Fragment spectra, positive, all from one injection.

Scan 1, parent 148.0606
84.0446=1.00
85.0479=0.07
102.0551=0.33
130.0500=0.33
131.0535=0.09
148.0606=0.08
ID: [M+H]+ of glutamic acid (C5H9NO4); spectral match. NC(CCC(=O)O)C(=O)O. (Organic acids and derivatives / Carboxylic acids and derivatives). Observed at 58 s.
Annotated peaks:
84.0446: C4H6NO+ (loss of CH2O2 + H2O)
102.0551: C4H8NO2+ (loss of CH2O2)
130.0500: C5H8NO3+ (loss of H2O)
148.0606: C5H10NO4+ (precursor)

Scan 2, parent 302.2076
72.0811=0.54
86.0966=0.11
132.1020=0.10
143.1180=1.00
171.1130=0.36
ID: C14H28N3O4+; most likely C14H27N3O4 as [M+H]+. No structure assigned. Observed at 119 s.
Annotated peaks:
72.0811: C4H10N+
86.0966: C5H12N+
132.1020: C6H14NO2+
143.1180: C7H15N2O+
171.1130: C8H15N2O2+
Candidates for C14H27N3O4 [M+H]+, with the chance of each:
Ala-Val-Ile, CCC(C)C(NC(=O)C(NC(=O)C(C)N)C(C)C)C(=O)O 18%
Ala-Val-Leu, CC(C)CC(NC(=O)C(NC(=O)C(C)N)C(C)C)C(=O)O 12%
something else 70%

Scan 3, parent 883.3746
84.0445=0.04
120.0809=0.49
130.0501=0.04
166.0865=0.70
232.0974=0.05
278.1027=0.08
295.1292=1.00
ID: Unassigned. Observed at 149 s.

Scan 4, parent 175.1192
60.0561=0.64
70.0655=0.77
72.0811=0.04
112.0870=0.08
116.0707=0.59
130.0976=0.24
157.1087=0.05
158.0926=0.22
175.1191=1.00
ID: Level 2: Arginine | C6H14N4O2 | [M+H]+ | N=C(N)NCCCC(N)C(=O)O. Class: Carboxylic acids and derivatives. Observed at 132 s.
Annotated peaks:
70.0655: C4H8N+
72.0811: C4H10N+
112.0870: C5H10N3+ (loss of CH5NO2)
116.0707: C5H10NO2+ (loss of CH5N3)
130.0976: C5H12N3O+ (loss of CH3NO)
157.1087: C6H13N4O+ (loss of H2O)
158.0926: C6H12N3O2+ (loss of NH3)
175.1191: C6H15N4O2+ (precursor)

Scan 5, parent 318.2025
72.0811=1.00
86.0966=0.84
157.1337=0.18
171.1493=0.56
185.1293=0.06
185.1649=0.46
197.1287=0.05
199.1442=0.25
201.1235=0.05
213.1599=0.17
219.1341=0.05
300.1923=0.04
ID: C14H28N3O5+; most likely C14H27N3O5 as [M+H]+. No structure assigned. Likely class: Polypeptides. Observed at 56 s.
Annotated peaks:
72.0811: C4H10N+
86.0966: C5H12N+
157.1337: C8H17N2O+
171.1493: C9H19N2O+
185.1293: C9H17N2O2+
185.1649: C10H21N2O+
197.1287: C10H17N2O2+
199.1442: C10H19N2O2+
201.1235: C9H17N2O3+
213.1599: C11H21N2O2+
219.1341: C9H19N2O4+ (loss of C5H9NO)
300.1923: C14H26N3O4+ (loss of H2O)

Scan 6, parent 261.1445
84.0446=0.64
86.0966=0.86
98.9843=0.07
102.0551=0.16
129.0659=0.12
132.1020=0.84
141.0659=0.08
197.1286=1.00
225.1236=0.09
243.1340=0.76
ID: C11H21N2O5+; most likely C11H20N2O5 as [M+H]+. No structure assigned. Likely class: Carboxylic acids and derivatives. Observed at 64 s.
Annotated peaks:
84.0446: C4H6NO+
86.0966: C5H12N+
102.0551: C4H8NO2+
129.0659: C5H9N2O2+
132.1020: C6H14NO2+
141.0659: C6H9N2O2+
197.1286: C10H17N2O2+ (loss of CH2O2 + H2O)
225.1236: C11H17N2O3+ (loss of 2 H2O)
243.1340: C11H19N2O4+ (loss of H2O)
Candidates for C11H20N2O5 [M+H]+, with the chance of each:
glutamylisoleucine, CCC(C)C(NC(=O)C(N)CCC(=O)O)C(=O)O 43%
Glu-Leu, CC(C)CC(NC(=O)C(N)CCC(=O)O)C(=O)O 3%
gamma-Glu-Ile, CCC(C)C(NC(=O)CCC(N)C(=O)O)C(=O)O 3%
something else 51%

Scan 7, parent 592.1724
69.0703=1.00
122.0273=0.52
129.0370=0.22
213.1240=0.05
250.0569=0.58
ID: No confident match or formula. Observed at 126 s.

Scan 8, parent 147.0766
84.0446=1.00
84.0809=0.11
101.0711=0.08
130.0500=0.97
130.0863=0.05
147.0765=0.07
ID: [M+H]+, C5H10N2O3, N=C(O)CCC(N)C(=O)O, Glutamine [level 2]. Compound class: Organic acids and derivatives / Carboxylic acids and derivatives. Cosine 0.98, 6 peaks. Observed at 46 s.
Annotated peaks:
84.0446: C4H6NO+ (loss of CH5NO2)
101.0711: C4H9N2O+ (loss of CH2O2)
130.0500: C5H8NO3+ (loss of NH3)
147.0765: C5H11N2O3+ (precursor)

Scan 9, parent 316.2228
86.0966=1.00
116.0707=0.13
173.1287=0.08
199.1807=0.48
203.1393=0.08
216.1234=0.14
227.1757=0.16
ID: C15H30N3O4+; most likely C15H29N3O4 as [M+H]+. No structure assigned. Likely class: Polypeptides. Observed at 87 s.
Annotated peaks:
86.0966: C5H12N+
116.0707: C5H10NO2+
173.1287: C8H17N2O2+
199.1807: C11H23N2O+
203.1393: C9H19N2O3+
216.1234: C10H18NO4+
227.1757: C12H23N2O2+ (loss of C3H7NO2)
Candidates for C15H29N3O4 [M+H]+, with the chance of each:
Ile-Ile-Ala, CCC(C)C(N)C(=O)NC(C(=O)NC(C)C(=O)O)C(C)CC 9%
Leu-Leu-Ala, CC(C)CC(N)C(=O)NC(CC(C)C)C(=O)NC(C)C(=O)O 6%
Ile-Leu-Ala, CCC(C)C(N)C(=O)NC(CC(C)C)C(=O)NC(C)C(=O)O 6%
Leu-Ile-Ala, CCC(C)C(NC(=O)C(N)CC(C)C)C(=O)NC(C)C(=O)O 5%
something else 74%

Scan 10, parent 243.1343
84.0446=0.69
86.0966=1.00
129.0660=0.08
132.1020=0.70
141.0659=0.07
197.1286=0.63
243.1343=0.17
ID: Ion formula C11H19N2O4+; adduct and structure open. Likely class: Carboxylic acids and derivatives. Observed at 67 s.
Annotated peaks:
84.0446: C4H6NO+
86.0966: C5H12N+
129.0660: C5H9N2O2+
132.1020: C6H14NO2+
141.0659: C6H9N2O2+
197.1286: C10H17N2O2+ (loss of CH2O2)
243.1343: C11H19N2O4+ (precursor)

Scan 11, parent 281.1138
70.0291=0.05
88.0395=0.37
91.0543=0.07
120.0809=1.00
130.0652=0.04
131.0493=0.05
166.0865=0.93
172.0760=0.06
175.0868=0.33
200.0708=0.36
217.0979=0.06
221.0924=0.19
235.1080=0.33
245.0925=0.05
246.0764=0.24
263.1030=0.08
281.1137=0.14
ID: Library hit: Asp-Phe; C13H16N2O5; [M+H]+; C(=O)(O)C(Cc1ccccc1)NC(=O)C(N)CC(=O)O. A positional isomer or stereoisomer could give the same spectrum. Belongs to Organic acids and derivatives / Carboxylic acids and derivatives. Observed at 91 s.
Annotated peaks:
70.0291: C3H4NO+
88.0395: C3H6NO2+
91.0543: C7H7+ benzyl/tropylium
120.0809: C8H10N+ phenylalanine immonium
130.0652: C9H8N+
131.0493: C9H7O+
166.0865: C9H12NO2+
172.0760: C11H10NO+
175.0868: C10H11N2O+
200.0708: C12H10NO2+ (loss of CH7NO3)
217.0979: C12H13N2O2+ (loss of CH2O2 + H2O)
221.0924: C11H13N2O3+ (loss of C2H4O2)
235.1080: C12H15N2O3+ (loss of CH2O2)
245.0925: C13H13N2O3+ (loss of 2 H2O)
246.0764: C13H12NO4+ (loss of H2O + NH3)
263.1030: C13H15N2O4+ (loss of H2O)
281.1137: C13H17N2O5+ (precursor)

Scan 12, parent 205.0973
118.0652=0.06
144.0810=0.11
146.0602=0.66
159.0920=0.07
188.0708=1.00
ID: Tryptophan, C11H12N2O2, [M+H]+, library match (level 2). SMILES NC(Cc1c[nH]c2ccccc12)C(=O)O The spectrum does not separate it from O=C(O)CNCc1c[nH]c2ccccc12. (Organoheterocyclic compounds / Indoles and derivatives). Observed at 112 s.
Annotated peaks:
118.0652: C8H8N+ (loss of C3H5NO2)
144.0810: C10H10N+ (loss of CH3NO2)
146.0602: C9H8NO+ (loss of C2H5NO)
159.0920: C10H11N2+ (loss of CH2O2)
188.0708: C11H10NO2+ (loss of NH3)

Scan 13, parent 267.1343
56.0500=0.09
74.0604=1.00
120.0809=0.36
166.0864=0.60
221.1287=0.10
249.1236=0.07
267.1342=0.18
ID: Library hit: H-Thr-Phe-OH; C13H18N2O4; [M+H]+; CC(O)C(N)C(=O)NC(Cc1ccccc1)C(=O)O. No standard was run, so an isomer is possible. Compound class: Organic acids and derivatives / Carboxylic acids and derivatives. Observed at 80 s.
Annotated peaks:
56.0500: C3H6N+
74.0604: C3H8NO+
120.0809: C8H10N+ phenylalanine immonium
166.0864: C9H12NO2+
221.1287: C12H17N2O2+ (loss of CH2O2)
249.1236: C13H17N2O3+ (loss of H2O)
267.1342: C13H19N2O4+ (precursor)

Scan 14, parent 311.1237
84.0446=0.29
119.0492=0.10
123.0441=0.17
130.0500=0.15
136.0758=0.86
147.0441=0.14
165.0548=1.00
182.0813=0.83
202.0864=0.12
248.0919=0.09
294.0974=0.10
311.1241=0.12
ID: Glutamyltyrosine, C14H18N2O6, [M+H]+, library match (level 2). SMILES NC(CCC(=O)NC(Cc1ccc(O)cc1)C(=O)O)C(=O)O Isomers are not excluded. Class: Carboxylic acids and derivatives. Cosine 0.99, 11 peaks. Observed at 77 s.
Annotated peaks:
84.0446: C4H6NO+
119.0492: C8H7O+
123.0441: C7H7O2+
130.0500: C5H8NO3+
136.0758: C8H10NO+ tyrosine immonium
147.0441: C9H7O2+
165.0548: C9H9O3+
182.0813: C9H12NO3+
202.0864: C12H12NO2+
248.0919: C13H14NO4+ (loss of CH5NO2)
294.0974: C14H16NO6+ (loss of NH3)
311.1241: C14H19N2O6+ (precursor)

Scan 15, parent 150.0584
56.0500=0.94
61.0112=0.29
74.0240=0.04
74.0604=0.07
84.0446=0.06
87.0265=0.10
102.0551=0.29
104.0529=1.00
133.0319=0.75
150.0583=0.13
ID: Putatively Methionine (C5H11NO2S, [M+H]+): C(N)(CCSC)C(=O)O. Class: Organic acids and derivatives / Carboxylic acids and derivatives. Observed at 43 s.
Annotated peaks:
56.0500: C3H6N+ (loss of C2H6O2S)
61.0112: C2H5S+ (loss of C3H7NO2)
74.0240: C2H4NO2+ (loss of C3H8S)
74.0604: C3H8NO+ (loss of C2H4OS)
84.0446: C4H6NO+ (loss of CH6OS)
87.0265: C4H7S+ (loss of CH5NO2)
102.0551: C4H8NO2+ (loss of CH4S)
104.0529: C4H10NS+ (loss of CH2O2)
133.0319: C5H9O2S+ (loss of NH3)
150.0583: C5H12NO2S+ (precursor)

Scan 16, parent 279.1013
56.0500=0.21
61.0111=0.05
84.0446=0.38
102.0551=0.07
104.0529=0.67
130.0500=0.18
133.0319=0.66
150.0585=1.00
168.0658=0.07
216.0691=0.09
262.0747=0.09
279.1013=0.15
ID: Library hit: gamma-Glutamylmethionine; C10H18N2O5S; [M+H]+; CSCCC(N=C(O)CCC(N)C(=O)O)C(=O)O. Class: Carboxylic acids and derivatives. Observed at 65 s.
Annotated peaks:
56.0500: C3H6N+
61.0111: C2H5S+
84.0446: C4H6NO+
102.0551: C4H8NO2+
104.0529: C4H10NS+
130.0500: C5H8NO3+
133.0319: C5H9O2S+
150.0585: C5H12NO2S+
168.0658: C8H10NO3+
216.0691: C9H14NO3S+ (loss of CH5NO2)
262.0747: C10H16NO5S+ (loss of NH3)
279.1013: C10H19N2O5S+ (precursor)

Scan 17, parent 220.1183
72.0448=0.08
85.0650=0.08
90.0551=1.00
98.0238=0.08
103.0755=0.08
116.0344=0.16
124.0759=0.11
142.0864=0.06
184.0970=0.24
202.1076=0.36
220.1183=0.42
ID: [M+H]+ of pantothenic acid (C9H17NO5); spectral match. C(O)C(C)(C)C(O)C(=O)NCCC(=O)O Isomers are not excluded. Compound class: Organic oxygen compounds / Organooxygen compounds. Observed at 78 s.
Annotated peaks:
72.0448: C3H6NO+
85.0650: C5H9O+
90.0551: C3H8NO2+
98.0238: C4H4NO2+
103.0755: C5H11O2+
116.0344: C4H6NO3+
124.0759: C7H10NO+ (loss of C2H8O4)
142.0864: C7H12NO2+ (loss of C2H6O3)
184.0970: C9H14NO3+ (loss of 2 H2O)
202.1076: C9H16NO4+ (loss of H2O)
220.1183: C9H18NO5+ (precursor)

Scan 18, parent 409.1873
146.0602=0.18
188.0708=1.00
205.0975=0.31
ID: Ion formula C22H25N4O4+; adduct and structure open. Likely class: Indoles and derivatives. Observed at 96 s.
Annotated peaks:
146.0602: C9H8NO+
188.0708: C11H10NO2+
205.0975: C11H13N2O2+
Candidates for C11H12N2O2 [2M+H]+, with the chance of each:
Tryptophan, NC(Cc1c[nH]c2ccccc12)C(=O)O 30%
something else 70%

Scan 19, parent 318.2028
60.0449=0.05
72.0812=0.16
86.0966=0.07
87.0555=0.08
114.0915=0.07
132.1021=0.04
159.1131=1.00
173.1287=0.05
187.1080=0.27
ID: C14H28N3O5+; most likely C14H27N3O5 as [M+H]+. No structure assigned. Likely class: Carboxylic acids and derivatives. Observed at 119 s.
Annotated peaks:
60.0449: C2H6NO+
72.0812: C4H10N+
86.0966: C5H12N+
87.0555: C3H7N2O+
114.0915: C6H12NO+
132.1021: C6H14NO2+
159.1131: C7H15N2O2+
173.1287: C8H17N2O2+
187.1080: C8H15N2O3+
Candidates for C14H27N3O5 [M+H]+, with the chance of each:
Ser-Val-Leu, CC(C)CC(NC(=O)C(NC(=O)C(N)CO)C(C)C)C(=O)O 15%
Ser-Val-Ile, CCC(C)C(NC(=O)C(NC(=O)C(N)CO)C(C)C)C(=O)O 12%
something else 73%

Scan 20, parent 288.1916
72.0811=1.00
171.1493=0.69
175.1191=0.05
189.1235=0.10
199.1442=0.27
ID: C13H26N3O4+; most likely C13H25N3O4 as [M+H]+. No structure assigned. Likely class: Polypeptides. Observed at 55 s.
Annotated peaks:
72.0811: C4H10N+
171.1493: C9H19N2O+
189.1235: C8H17N2O3+ (loss of C5H9NO)
199.1442: C10H19N2O2+ (loss of C3H7NO2)
Candidates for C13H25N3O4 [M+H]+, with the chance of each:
Val-Val-Ala, CC(NC(=O)C(NC(=O)C(N)C(C)C)C(C)C)C(=O)O 27%
Val-Ala-Val, CC(NC(=O)C(N)C(C)C)C(=O)NC(C(=O)O)C(C)C 7%
something else 66%

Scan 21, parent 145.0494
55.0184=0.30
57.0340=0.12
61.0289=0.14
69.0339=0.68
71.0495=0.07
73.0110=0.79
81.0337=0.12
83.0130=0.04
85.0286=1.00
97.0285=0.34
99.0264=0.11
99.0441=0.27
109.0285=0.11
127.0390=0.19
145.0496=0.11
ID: Ion formula C6H9O4+; adduct and structure open. Observed at 55 s.
Annotated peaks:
55.0184: C3H3O+ (loss of C3H6O3)
57.0340: C3H5O+ (loss of C3H4O3)
61.0289: C2H5O2+ (loss of C4H4O2)
69.0339: C4H5O+ (loss of C2H4O3)
71.0495: C4H7O+ (loss of C2H2O3)
81.0337: C5H5O+ (loss of CH2O2 + H2O)
83.0130: C4H3O2+ (loss of C2H6O2)
85.0286: C4H5O2+ (loss of C2H4O2)
97.0285: C5H5O2+ (loss of CH4O2)
99.0441: C5H7O2+ (loss of CH2O2)
109.0285: C6H5O2+ (loss of 2 H2O)
127.0390: C6H7O3+ (loss of H2O)
145.0496: C6H9O4+ (precursor)

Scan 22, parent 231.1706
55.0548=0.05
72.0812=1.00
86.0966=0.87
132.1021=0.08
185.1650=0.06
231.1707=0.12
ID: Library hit: ValylIsoleucine; C11H22N2O3; [M+H]+; CCC(C)C(NC(=O)C(N)C(C)C)C(=O)O. Stereochemistry is not determined. Compound class: Organic acids and derivatives > Carboxylic acids and derivatives. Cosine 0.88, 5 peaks. Observed at 74 s.
Annotated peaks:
55.0548: C4H7+
72.0812: C4H10N+
86.0966: C5H12N+
132.1021: C6H14NO2+ (loss of C5H9NO)
185.1650: C10H21N2O+ (loss of CH2O2)
231.1707: C11H23N2O3+ (precursor)

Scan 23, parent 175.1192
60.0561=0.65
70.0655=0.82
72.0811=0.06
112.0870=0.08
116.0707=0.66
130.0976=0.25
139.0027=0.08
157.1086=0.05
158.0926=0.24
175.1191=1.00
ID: Level 2: Arginine | C6H14N4O2 | [M+H]+ | N=C(N)NCCCC(N)C(=O)O. Class: Carboxylic acids and derivatives. Observed at 71 s.
Annotated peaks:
70.0655: C4H8N+
72.0811: C4H10N+
112.0870: C5H10N3+ (loss of CH5NO2)
116.0707: C5H10NO2+ (loss of CH5N3)
130.0976: C5H12N3O+ (loss of CH3NO)
157.1086: C6H13N4O+ (loss of H2O)
158.0926: C6H12N3O2+ (loss of NH3)
175.1191: C6H15N4O2+ (precursor)

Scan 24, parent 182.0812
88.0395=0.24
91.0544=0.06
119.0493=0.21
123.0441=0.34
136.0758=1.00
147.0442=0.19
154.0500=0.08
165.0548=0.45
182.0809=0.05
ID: Neutral formula C9H11NO3 ([M+H]+); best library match Tyrosine, SMILES NC(Cc1ccc(O)cc1)C(=O)O. Belongs to Organic acids and derivatives > Carboxylic acids and derivatives. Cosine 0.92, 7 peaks. Observed at 48 s.
Annotated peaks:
91.0544: C7H7+ (loss of C2H5NO3)
119.0493: C8H7O+ (loss of CH5NO2)
123.0441: C7H7O2+ (loss of C2H5NO)
136.0758: C8H10NO+ (loss of CH2O2)
147.0442: C9H7O2+ (loss of H2O + NH3)
165.0548: C9H9O3+ (loss of NH3)
182.0809: C9H12NO3+ (precursor)

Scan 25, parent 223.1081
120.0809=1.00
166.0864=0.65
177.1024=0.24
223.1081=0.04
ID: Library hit: Glycyl-L-phenylalanine; C11H14N2O3; [M+H]+; NCC(=O)NC(Cc1ccccc1)C(=O)O. Stereochemistry is not determined. Class: Carboxylic acids and derivatives. Observed at 79 s.
Annotated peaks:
120.0809: C8H10N+ phenylalanine immonium
166.0864: C9H12NO2+ (loss of C2H3NO)
177.1024: C10H13N2O+ (loss of CH2O2)
223.1081: C11H15N2O3+ (precursor)

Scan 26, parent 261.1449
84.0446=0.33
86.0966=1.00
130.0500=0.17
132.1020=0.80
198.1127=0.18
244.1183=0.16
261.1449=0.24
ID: Level 2: gamma-Glutamylleucine | C11H20N2O5 | [M+H]+ | CC(C)CC(NC(=O)CCC(N)C(=O)O)C(=O)O A positional isomer or stereoisomer could give the same spectrum. (Organic acids and derivatives / Carboxylic acids and derivatives). Observed at 106 s.
Annotated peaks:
84.0446: C4H6NO+
86.0966: C5H12N+
130.0500: C5H8NO3+
132.1020: C6H14NO2+
198.1127: C10H16NO3+ (loss of CH5NO2)
244.1183: C11H18NO5+ (loss of NH3)
261.1449: C11H21N2O5+ (precursor)

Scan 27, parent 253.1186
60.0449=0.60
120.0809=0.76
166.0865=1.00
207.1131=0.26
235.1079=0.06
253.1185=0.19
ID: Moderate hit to Ser-phe, NC(CO)C(=O)NC(Cc1ccccc1)C(=O)O; C12H16N2O4 as [M+H]+. The formula is firmer than the structure. (Carboxylic acids and derivatives). Observed at 74 s.
Annotated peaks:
60.0449: C2H6NO+
120.0809: C8H10N+
166.0865: C9H12NO2+ (loss of C3H5NO2)
207.1131: C11H15N2O2+ (loss of CH2O2)
235.1079: C12H15N2O3+ (loss of H2O)
253.1185: C12H17N2O4+ (precursor)

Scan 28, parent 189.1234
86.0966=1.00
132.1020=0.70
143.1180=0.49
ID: C8H17N2O3+; most likely C8H16N2O3 as [M+H]+. No structure assigned. Likely class: Carboxylic acids and derivatives. Observed at 62 s.
Annotated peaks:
86.0966: C5H12N+
132.1020: C6H14NO2+ (loss of C2H3NO)
143.1180: C7H15N2O+ (loss of CH2O2)
Candidates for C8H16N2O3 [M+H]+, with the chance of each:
Gly-Ile, CCC(C)C(NC(=O)CN)C(=O)O 16%
Gly-Leu, CC(C)CC(NC(=O)CN)C(=O)O 12%
something else 72%

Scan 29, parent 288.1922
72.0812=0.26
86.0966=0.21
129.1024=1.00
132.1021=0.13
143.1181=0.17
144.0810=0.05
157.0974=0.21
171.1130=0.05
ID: C13H26N3O4+; most likely C13H25N3O4 as [M+H]+. No structure assigned. Likely class: Carboxylic acids and derivatives. Observed at 126 s.
Annotated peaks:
72.0812: C4H10N+
86.0966: C5H12N+
129.1024: C6H13N2O+
132.1021: C6H14NO2+
143.1181: C7H15N2O+
144.0810: C10H10N+
157.0974: C7H13N2O2+
171.1130: C8H15N2O2+
Candidates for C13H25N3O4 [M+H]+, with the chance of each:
Gly-Val-Leu, CC(C)CC(NC(=O)C(NC(=O)CN)C(C)C)C(=O)O 32%
Gly-Val-Ile, CCC(C)C(NC(=O)C(NC(=O)CN)C(C)C)C(=O)O 7%
something else 61%

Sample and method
Acquired on: Q Exactive
Sample: material: Onions; extract: methanol-water 1:1; method: reverse phase C18, positive ESI, Q Exactive
Title: Burger ingredients common human diet
